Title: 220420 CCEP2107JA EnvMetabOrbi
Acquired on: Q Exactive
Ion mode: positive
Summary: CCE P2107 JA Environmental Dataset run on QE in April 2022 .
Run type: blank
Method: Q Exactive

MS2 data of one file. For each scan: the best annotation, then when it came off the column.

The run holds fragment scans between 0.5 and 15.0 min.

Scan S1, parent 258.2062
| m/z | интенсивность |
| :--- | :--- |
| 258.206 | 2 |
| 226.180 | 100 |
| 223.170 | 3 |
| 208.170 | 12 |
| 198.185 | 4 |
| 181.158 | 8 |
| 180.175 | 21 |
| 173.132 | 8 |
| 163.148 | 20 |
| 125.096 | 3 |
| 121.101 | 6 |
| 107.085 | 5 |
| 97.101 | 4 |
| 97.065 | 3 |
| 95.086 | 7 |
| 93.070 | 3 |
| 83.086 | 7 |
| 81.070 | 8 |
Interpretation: Composition C14H28NO3+; not identified further. Likely class: Fatty Acyls. Confidence 1.00. RT = 8.92 min.
Peaks:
- m/z 258.206 precursor
- m/z 226.180 C13H24NO2+ loss of CH4O
- m/z 208.170 C13H22NO+ loss of CH6O2
- m/z 198.185 C12H24NO+ loss of C2H4O2
- m/z 181.158 C12H21O+ loss of C2H7NO2
- m/z 180.175 C12H22N+ loss of C2H6O3
- m/z 173.132 C13H17+ loss of CH11NO3
- m/z 163.148 C12H19+ loss of C2H9NO3
- m/z 121.101 C9H13+
- m/z 107.085 C8H11+
- m/z 97.101 C7H13+
- m/z 95.086 C7H11+
- m/z 83.086 C6H11+
- m/z 81.070 C6H9+

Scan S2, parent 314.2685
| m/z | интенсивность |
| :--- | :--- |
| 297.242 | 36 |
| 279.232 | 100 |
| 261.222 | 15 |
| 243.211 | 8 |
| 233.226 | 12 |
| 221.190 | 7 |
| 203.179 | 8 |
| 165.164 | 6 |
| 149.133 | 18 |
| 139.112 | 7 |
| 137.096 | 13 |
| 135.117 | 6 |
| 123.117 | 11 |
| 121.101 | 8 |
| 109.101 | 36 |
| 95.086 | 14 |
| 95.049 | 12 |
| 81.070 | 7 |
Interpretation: Ion C18H36NO3+, likely [M+NH4]+ of C18H32O3; structure open. Confidence 0.98. RT = 10.15 min.
Peaks:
- m/z 297.242 C18H33O3+ loss of NH3
- m/z 279.232 C18H31O2+ loss of H2O + NH3
- m/z 261.222 C18H29O+ loss of 2 H2O + NH3
- m/z 243.211 C18H27+ loss of H9NO3
- m/z 233.226 C17H29+ loss of CH7NO3
- m/z 221.190 C15H25O+ loss of C3H11NO2
- m/z 203.179 C15H23+
- m/z 165.164 C12H21+
- m/z 149.133 C11H17+
- m/z 139.112 C9H15O+
- m/z 137.096 C9H13O+
- m/z 135.117 C10H15+
- m/z 123.117 C9H15+
- m/z 121.101 C9H13+
- m/z 109.101 C8H13+
- m/z 95.086 C7H11+
- m/z 95.049 C6H7O+
- m/z 81.070 C6H9+

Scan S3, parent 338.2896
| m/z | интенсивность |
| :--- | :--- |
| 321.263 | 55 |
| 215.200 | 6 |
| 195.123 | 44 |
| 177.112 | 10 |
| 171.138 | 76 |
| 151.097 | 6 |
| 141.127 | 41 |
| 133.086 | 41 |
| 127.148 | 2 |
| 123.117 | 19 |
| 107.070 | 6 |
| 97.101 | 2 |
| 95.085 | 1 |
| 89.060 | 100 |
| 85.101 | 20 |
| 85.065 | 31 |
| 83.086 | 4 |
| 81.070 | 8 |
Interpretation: Ion C17H40NO5+, likely [M+NH4]+ of C17H36O5; structure open. Likely class: Organooxygen compounds. Confidence 0.95. RT = 9.90 min.
Possible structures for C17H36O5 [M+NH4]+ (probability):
- 2-[2-[2-(2-nonoxyethoxy)ethoxy]ethoxy]ethanol, CCCCCCCCCOCCOCCOCCOCCO, p=0.34
- 2-[2-[2-[2-(7-methyloctoxy)ethoxy]ethoxy]ethoxy]ethanol, CC(C)CCCCCCOCCOCCOCCOCCO, p=0.06
- not listed, p=0.60
Peaks:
- m/z 321.263 C17H37O5+ loss of NH3
- m/z 195.123 C8H19O5+
- m/z 171.138 C10H19O2+
- m/z 151.097 C6H15O4+
- m/z 141.127 C9H17O+
- m/z 123.117 C9H15+
- m/z 107.070 C4H11O3+
- m/z 85.101 C6H13+
- m/z 85.065 C5H9O+
- m/z 81.070 C6H9+

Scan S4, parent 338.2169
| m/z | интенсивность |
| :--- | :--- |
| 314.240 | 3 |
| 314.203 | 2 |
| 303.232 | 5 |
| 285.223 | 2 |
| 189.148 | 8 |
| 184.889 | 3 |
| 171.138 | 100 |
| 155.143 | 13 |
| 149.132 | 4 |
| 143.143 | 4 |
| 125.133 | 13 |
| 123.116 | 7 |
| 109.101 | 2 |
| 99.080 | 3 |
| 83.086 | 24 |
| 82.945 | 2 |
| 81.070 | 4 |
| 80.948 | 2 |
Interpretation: Ion C15H32NO7+, likely [M+NH4]+ of C15H28O7; structure open. Confidence 0.95. RT = 10.12 min.
Peaks:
- m/z 189.148 C10H21O3+
- m/z 171.138 C10H19O2+
- m/z 155.143 C10H19O+
- m/z 143.143 C9H19O+
- m/z 125.133 C9H17+
- m/z 123.116 C9H15+
- m/z 83.086 C6H11+
- m/z 81.070 C6H9+

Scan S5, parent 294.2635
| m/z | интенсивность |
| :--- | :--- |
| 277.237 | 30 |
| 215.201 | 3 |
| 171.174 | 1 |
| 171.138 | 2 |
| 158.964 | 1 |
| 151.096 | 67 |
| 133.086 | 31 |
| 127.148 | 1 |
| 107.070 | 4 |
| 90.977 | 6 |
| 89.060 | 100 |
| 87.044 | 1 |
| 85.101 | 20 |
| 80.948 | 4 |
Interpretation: Ion C15H36NO4+, likely [M+NH4]+ of C15H32O4; structure open. Likely class: Organooxygen compounds. Confidence 0.99. RT = 9.88 min.
Possible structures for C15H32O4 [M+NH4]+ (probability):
- 2-[2-(2-nonoxyethoxy)ethoxy]ethanol, CCCCCCCCCOCCOCCOCCO, p=0.45
- 2-[2-[2-(7-methyloctoxy)ethoxy]ethoxy]ethanol, CC(C)CCCCCCOCCOCCOCCO, p=0.04
- not listed, p=0.51
Peaks:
- m/z 277.237 C15H33O4+ loss of NH3
- m/z 151.096 C6H15O4+
- m/z 107.070 C4H11O3+
- m/z 85.101 C6H13+

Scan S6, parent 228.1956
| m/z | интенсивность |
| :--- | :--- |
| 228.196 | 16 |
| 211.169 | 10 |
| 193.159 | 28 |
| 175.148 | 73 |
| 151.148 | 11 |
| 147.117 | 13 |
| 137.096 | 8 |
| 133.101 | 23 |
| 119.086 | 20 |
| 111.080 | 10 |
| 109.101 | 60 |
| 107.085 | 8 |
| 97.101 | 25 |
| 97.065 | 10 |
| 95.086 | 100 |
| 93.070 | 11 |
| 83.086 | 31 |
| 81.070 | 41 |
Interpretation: Composition C13H26NO2+; not identified further. Likely class: Fatty Acyls. Confidence 1.00. RT = 9.16 min.
Peaks:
- m/z 228.196 precursor
- m/z 211.169 C13H23O2+ loss of NH3
- m/z 193.159 C13H21O+ loss of H2O + NH3
- m/z 175.148 C13H19+ loss of 2 H2O + NH3
- m/z 151.148 C11H19+ loss of C2H7NO2
- m/z 147.117 C11H15+ loss of C2H11NO2
- m/z 133.101 C10H13+ loss of C3H13NO2
- m/z 119.086 C9H11+
- m/z 111.080 C7H11O+
- m/z 109.101 C8H13+
- m/z 107.085 C8H11+
- m/z 97.101 C7H13+
- m/z 97.065 C6H9O+
- m/z 95.086 C7H11+
- m/z 93.070 C7H9+
- m/z 83.086 C6H11+
- m/z 81.070 C6H9+

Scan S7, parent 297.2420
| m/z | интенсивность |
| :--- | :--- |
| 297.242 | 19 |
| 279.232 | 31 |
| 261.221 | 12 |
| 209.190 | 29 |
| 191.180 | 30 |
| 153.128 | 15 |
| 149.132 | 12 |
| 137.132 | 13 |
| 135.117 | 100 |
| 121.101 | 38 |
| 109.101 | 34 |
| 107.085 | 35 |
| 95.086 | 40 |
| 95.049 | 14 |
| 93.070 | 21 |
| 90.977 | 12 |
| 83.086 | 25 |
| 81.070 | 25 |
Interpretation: Composition C18H33O3+; not identified further. Confidence 1.00. RT = 9.50 min.
Peaks:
- m/z 297.242 precursor
- m/z 279.232 C18H31O2+ loss of H2O
- m/z 261.221 C18H29O+ loss of 2 H2O
- m/z 209.190 C14H25O+ loss of C4H8O2
- m/z 191.180 C14H23+
- m/z 153.128 C10H17O+
- m/z 149.132 C11H17+
- m/z 137.132 C10H17+
- m/z 135.117 C10H15+
- m/z 121.101 C9H13+
- m/z 109.101 C8H13+
- m/z 107.085 C8H11+
- m/z 95.086 C7H11+
- m/z 95.049 C6H7O+
- m/z 93.070 C7H9+
- m/z 83.086 C6H11+
- m/z 81.070 C6H9+

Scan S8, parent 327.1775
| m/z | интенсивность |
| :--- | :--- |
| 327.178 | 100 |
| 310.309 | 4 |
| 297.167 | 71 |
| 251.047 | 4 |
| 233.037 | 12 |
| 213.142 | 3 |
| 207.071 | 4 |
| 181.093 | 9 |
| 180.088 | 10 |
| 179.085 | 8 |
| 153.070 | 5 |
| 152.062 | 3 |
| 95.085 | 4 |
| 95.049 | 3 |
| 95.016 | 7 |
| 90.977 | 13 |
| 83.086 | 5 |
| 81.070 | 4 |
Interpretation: Ion C15H28NaO6+, likely [M+Na]+ of C15H28O6; structure open. Another ion of the same compound would help confirm this. Confidence 0.91. RT = 10.20 min.
Peaks:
- m/z 327.178 precursor
- m/z 297.167 C14H26NaO5+ loss of CH2O
- m/z 153.070 C12H9+
- m/z 95.085 C7H11+
- m/z 95.049 C6H7O+
- m/z 83.086 C6H11+
- m/z 81.070 C6H9+

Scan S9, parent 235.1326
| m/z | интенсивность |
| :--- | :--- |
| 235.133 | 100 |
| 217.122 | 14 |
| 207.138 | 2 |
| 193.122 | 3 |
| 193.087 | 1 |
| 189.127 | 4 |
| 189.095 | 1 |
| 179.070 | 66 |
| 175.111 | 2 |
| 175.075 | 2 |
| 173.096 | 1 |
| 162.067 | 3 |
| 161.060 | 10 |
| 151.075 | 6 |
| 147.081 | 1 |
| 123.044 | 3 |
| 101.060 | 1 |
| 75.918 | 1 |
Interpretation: Composition C14H19O3+; not identified further. Confidence 1.00. RT = 9.34 min.
Peaks:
- m/z 235.133 precursor
- m/z 217.122 C14H17O2+ loss of H2O
- m/z 193.122 C12H17O2+ loss of C2H2O
- m/z 189.127 C13H17O+ loss of CH2O2
- m/z 179.070 C10H11O3+ loss of C4H8
- m/z 161.060 C10H9O2+ loss of C4H10O
- m/z 151.075 C9H11O2+ loss of C5H8O
- m/z 123.044 C7H7O2+

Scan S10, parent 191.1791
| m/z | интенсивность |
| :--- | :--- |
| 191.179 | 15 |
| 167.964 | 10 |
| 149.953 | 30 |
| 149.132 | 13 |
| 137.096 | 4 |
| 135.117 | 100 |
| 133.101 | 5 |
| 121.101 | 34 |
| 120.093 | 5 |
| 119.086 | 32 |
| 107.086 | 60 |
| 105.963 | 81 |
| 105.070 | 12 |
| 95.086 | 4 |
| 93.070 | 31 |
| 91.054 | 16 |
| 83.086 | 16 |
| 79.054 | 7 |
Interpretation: Composition C14H23+; not identified further. Confidence 1.00. RT = 9.52 min.
Peaks:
- m/z 191.179 precursor
- m/z 149.132 C11H17+ loss of C3H6
- m/z 135.117 C10H15+ loss of C4H8
- m/z 133.101 C10H13+ loss of C4H10
- m/z 121.101 C9H13+ loss of C5H10
- m/z 119.086 C9H11+ loss of C5H12
- m/z 107.086 C8H11+ loss of C6H12
- m/z 105.070 C8H9+ loss of C6H14
- m/z 93.070 C7H9+ loss of C7H14
- m/z 91.054 C7H7+
- m/z 83.086 C6H11+
- m/z 79.054 C6H7+

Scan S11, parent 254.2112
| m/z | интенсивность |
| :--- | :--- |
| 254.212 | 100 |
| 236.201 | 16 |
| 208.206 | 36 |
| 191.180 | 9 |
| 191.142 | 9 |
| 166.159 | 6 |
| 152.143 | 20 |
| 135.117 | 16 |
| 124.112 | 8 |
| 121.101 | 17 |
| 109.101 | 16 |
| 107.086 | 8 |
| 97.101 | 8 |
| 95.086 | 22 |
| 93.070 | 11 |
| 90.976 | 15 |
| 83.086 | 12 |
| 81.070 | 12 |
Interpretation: Composition C15H28NO2+; not identified further. Confidence 0.99. RT = 8.60 min.
Peaks:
- m/z 254.212 precursor
- m/z 236.201 C15H26NO+ loss of H2O
- m/z 208.206 C14H26N+ loss of CH2O2
- m/z 191.180 C14H23+ loss of CH5NO2
- m/z 191.142 C13H19O+ loss of C2H9NO
- m/z 166.159 C11H20N+ loss of C4H8O2
- m/z 152.143 C10H18N+
- m/z 135.117 C10H15+
- m/z 124.112 C8H14N+
- m/z 121.101 C9H13+
- m/z 109.101 C8H13+
- m/z 107.086 C8H11+
- m/z 97.101 C7H13+
- m/z 95.086 C7H11+
- m/z 93.070 C7H9+
- m/z 83.086 C6H11+
- m/z 81.070 C6H9+

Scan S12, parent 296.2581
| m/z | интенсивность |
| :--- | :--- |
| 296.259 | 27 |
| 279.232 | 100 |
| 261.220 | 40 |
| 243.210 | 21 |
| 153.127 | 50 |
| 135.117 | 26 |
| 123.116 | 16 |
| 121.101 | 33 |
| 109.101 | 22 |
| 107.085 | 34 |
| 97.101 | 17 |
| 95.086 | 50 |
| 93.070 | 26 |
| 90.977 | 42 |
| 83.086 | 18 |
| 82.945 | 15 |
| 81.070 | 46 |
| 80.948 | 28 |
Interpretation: Composition C18H34NO2+; not identified further. Confidence 1.00. RT = 10.19 min.
Peaks:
- m/z 296.259 precursor
- m/z 279.232 C18H31O2+ loss of NH3
- m/z 243.210 C18H27+ loss of 2 H2O + NH3
- m/z 153.127 C10H17O+
- m/z 135.117 C10H15+
- m/z 123.116 C9H15+
- m/z 121.101 C9H13+
- m/z 109.101 C8H13+
- m/z 107.085 C8H11+
- m/z 97.101 C7H13+
- m/z 95.086 C7H11+
- m/z 93.070 C7H9+
- m/z 83.086 C6H11+
- m/z 81.070 C6H9+

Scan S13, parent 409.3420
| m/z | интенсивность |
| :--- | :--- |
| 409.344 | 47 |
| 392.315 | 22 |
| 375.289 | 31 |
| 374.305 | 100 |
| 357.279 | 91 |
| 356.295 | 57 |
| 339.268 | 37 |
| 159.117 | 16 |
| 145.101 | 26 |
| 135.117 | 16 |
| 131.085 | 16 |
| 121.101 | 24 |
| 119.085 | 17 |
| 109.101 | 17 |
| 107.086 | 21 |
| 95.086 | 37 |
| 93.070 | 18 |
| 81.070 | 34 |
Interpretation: Best ion formula, uncertain: C24H45N2O3+. Confidence 0.81. RT = 9.64 min.
Peaks:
- m/z 409.344 precursor
- m/z 392.315 C24H42NO3+ loss of NH3
- m/z 374.305 C24H40NO2+ loss of H2O + NH3
- m/z 356.295 C24H38NO+ loss of 2 H2O + NH3
- m/z 159.117 C12H15+
- m/z 145.101 C11H13+
- m/z 135.117 C10H15+
- m/z 131.085 C10H11+
- m/z 121.101 C9H13+
- m/z 119.085 C9H11+
- m/z 109.101 C8H13+
- m/z 107.086 C8H11+
- m/z 95.086 C7H11+
- m/z 93.070 C7H9+
- m/z 81.070 C6H9+

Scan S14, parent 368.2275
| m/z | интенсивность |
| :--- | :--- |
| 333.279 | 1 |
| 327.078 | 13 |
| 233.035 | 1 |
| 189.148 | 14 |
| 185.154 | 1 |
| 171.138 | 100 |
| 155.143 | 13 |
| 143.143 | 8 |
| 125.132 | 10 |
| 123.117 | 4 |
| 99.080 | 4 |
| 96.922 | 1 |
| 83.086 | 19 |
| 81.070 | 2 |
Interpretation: Ion C16H34NO8+, likely [M+NH4]+ of C16H30O8; structure open. Confidence 0.95. RT = 10.14 min.
Peaks:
- m/z 189.148 C10H21O3+
- m/z 171.138 C10H19O2+
- m/z 155.143 C10H19O+
- m/z 143.143 C9H19O+
- m/z 125.132 C9H17+
- m/z 123.117 C9H15+
- m/z 83.086 C6H11+

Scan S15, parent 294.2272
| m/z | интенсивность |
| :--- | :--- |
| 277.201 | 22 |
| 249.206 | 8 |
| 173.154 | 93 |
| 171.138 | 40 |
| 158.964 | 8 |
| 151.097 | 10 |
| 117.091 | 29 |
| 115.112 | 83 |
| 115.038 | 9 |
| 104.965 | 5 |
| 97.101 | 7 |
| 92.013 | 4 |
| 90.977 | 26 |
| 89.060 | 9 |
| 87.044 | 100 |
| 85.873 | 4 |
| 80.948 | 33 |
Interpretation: Ion C14H32NO5+, likely [M+NH4]+ of C14H28O5; structure open. Confidence 0.94. RT = 9.73 min.
Possible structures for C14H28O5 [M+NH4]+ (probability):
- 2-[2-(2-butoxypropoxy)propoxy]propyl formate, CCCCOC(C)COC(C)COC(C)COC=O, p=0.09
- CCCCOCC(C)OCC(C)OCC(C)OC=O (in silico), p=0.07
- CCCCOCCCOCCCOCCCOC=O (in silico), p=0.03
- 2-[2-(2-butan-2-yloxypropoxy)propoxy]propyl formate, CCC(C)OC(C)COC(C)COC(C)COC=O, p=0.03
- not listed, p=0.78
Peaks:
- m/z 277.201 C14H29O5+ loss of NH3
- m/z 249.206 C13H29O4+ loss of CH3NO
- m/z 173.154 C10H21O2+
- m/z 151.097 C6H15O4+
- m/z 117.091 C6H13O2+
- m/z 115.112 C7H15O+
- m/z 115.038 C5H7O3+
- m/z 97.101 C7H13+
- m/z 89.060 C4H9O2+
- m/z 87.044 C4H7O2+

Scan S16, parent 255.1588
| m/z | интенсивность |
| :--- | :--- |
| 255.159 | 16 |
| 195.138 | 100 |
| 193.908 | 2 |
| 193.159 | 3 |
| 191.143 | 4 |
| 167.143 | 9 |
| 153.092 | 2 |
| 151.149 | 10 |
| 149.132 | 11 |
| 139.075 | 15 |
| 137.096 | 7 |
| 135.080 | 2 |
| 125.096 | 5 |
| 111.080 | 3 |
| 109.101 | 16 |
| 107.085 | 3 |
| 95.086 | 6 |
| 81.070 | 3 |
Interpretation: Ion C14H23O4+, likely [M+H]+ of C14H22O4; structure open. Confidence 0.90. RT = 8.33 min.
Peaks:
- m/z 255.159 precursor
- m/z 195.138 C12H19O2+ loss of C2H4O2
- m/z 167.143 C11H19O+ loss of C3H4O3
- m/z 151.149 C11H19+
- m/z 149.132 C11H17+
- m/z 139.075 C8H11O2+
- m/z 137.096 C9H13O+
- m/z 125.096 C8H13O+
- m/z 109.101 C8H13+
- m/z 95.086 C7H11+

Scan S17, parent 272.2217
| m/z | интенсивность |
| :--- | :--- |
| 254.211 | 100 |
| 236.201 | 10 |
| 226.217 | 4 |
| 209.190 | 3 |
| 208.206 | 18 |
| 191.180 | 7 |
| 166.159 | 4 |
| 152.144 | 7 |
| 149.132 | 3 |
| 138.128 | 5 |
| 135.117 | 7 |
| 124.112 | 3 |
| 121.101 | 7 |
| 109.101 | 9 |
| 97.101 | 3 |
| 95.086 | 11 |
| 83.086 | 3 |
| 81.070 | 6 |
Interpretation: Ion C15H30NO3+, likely [M+H]+ of C15H29NO3; structure open. Confidence 0.98. RT = 8.59 min.
Possible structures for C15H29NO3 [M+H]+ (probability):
- 15-amino-15-oxopentadecanoic acid, NC(=O)CCCCCCCCCCCCCC(=O)O (in silico), p=0.16
- not listed, p=0.84
Peaks:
- m/z 254.211 C15H28NO2+ loss of H2O
- m/z 236.201 C15H26NO+ loss of 2 H2O
- m/z 208.206 C14H26N+ loss of CH2O2 + H2O
- m/z 191.180 C14H23+ loss of CH7NO3
- m/z 166.159 C11H20N+
- m/z 152.144 C10H18N+
- m/z 138.128 C9H16N+
- m/z 135.117 C10H15+
- m/z 121.101 C9H13+
- m/z 109.101 C8H13+
- m/z 95.086 C7H11+
- m/z 81.070 C6H9+

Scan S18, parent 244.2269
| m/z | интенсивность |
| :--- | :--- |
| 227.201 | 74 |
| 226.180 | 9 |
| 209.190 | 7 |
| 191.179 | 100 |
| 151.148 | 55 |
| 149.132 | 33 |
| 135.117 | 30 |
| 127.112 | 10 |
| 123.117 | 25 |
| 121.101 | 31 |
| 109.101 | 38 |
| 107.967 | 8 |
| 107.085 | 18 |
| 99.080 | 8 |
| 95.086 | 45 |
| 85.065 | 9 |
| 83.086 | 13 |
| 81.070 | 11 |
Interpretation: Composition C14H30NO2+; not identified further. Confidence 1.00. RT = 9.60 min.
Peaks:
- m/z 227.201 C14H27O2+ loss of NH3
- m/z 209.190 C14H25O+ loss of H2O + NH3
- m/z 191.179 C14H23+ loss of 2 H2O + NH3
- m/z 151.148 C11H19+ loss of C3H11NO2
- m/z 149.132 C11H17+ loss of C3H13NO2
- m/z 127.112 C8H15O+
- m/z 123.117 C9H15+
- m/z 121.101 C9H13+
- m/z 109.101 C8H13+
- m/z 107.085 C8H11+
- m/z 99.080 C6H11O+
- m/z 95.086 C7H11+
- m/z 85.065 C5H9O+
- m/z 83.086 C6H11+
- m/z 81.070 C6H9+

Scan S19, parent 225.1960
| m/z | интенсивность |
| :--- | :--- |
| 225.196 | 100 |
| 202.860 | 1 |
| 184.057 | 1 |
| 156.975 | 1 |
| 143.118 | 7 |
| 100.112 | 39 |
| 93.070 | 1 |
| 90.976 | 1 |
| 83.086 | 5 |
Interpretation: Dicyclohexylurea, O=C(NC1CCCCC1)NC1CCCCC1; C13H24N2O, [M+H]+. No standard was run. Likely class: Organic carbonic acids and derivatives. Confidence 0.98. RT = 8.35 min.
Possible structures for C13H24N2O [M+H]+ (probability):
- Dicyclohexylurea, O=C(NC1CCCCC1)NC1CCCCC1, p=0.98
- not listed, p=0.02
Peaks:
- m/z 225.196 precursor
- m/z 143.118 C7H15N2O+ (piece *NC(=O)NC1CCCCC1)
- m/z 100.112 C6H14N+ (piece *NC1CCCCC1)
- m/z 83.086 C6H11+ (piece *C1CCCCC1)
